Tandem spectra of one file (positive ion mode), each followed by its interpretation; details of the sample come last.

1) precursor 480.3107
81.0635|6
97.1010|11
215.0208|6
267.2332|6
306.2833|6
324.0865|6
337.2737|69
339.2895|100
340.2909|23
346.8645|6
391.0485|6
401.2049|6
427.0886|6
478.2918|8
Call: Fragments are those of a lysophosphatidylethanolamine. Mass fits LPE 18:1, C23H46NO7P, as [M+H]+. Eluted at 5.1 min.
Annotated peaks: 339.2895: C21H39O3+ | 337.2737: C21H37O3+ | 267.2332: C17H31O2+ | 97.1010: C7H13+

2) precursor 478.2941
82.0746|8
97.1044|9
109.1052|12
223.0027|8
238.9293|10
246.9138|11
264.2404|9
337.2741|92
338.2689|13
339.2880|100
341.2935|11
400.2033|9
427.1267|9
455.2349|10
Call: Lipid: LPE 18:2 (C23H44NO7P, [M+H]+). Eluted at 5.1 min.
Annotated peaks: 339.2880: C21H39O3+ | 338.2689: C20H36NO3+ | 337.2741: C21H37O3+

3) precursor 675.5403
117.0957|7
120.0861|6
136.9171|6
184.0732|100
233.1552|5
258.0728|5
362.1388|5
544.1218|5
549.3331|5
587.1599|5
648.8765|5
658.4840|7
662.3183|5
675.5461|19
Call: SM 32:1;O2, C37H75N2O6P, [M+H]+; sphingomyelin by its class-specific fragments. Eluted at 5.2 min.
Annotated peaks: 675.5461: precursor | 233.1552: C15H21O2+ | 184.0732: C5H15NO4P+

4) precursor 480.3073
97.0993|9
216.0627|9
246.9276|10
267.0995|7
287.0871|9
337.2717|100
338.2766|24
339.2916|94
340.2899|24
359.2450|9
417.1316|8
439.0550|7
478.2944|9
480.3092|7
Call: [M+H]+ of LPE 18:1, C23H46NO7P (rule-based lipid annotation). Eluted at 5.2 min.
Annotated peaks: 480.3092: precursor | 339.2916: C21H39O3+ | 337.2717: C21H37O3+ | 267.0995: C10H20O6P+ | 216.0627: C5H15NO6P+

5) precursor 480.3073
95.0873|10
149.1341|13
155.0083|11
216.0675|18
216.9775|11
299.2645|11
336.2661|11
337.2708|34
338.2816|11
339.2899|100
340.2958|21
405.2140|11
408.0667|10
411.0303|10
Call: lysophosphatidylethanolamine; LPE 18:1; C23H46NO7P; [M+H]+. The chain is known only by its carbons and double bonds. Eluted at 4.9 min.
Annotated peaks: 339.2899: C21H39O3+ | 338.2816: C17H41NO3P+ | 336.2661: C17H39NO3P+

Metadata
Instrument: impact
Study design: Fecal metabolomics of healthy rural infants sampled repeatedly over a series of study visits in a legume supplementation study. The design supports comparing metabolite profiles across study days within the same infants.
Run type: blank
Method: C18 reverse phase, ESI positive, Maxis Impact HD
Study: Malawi Legume Study
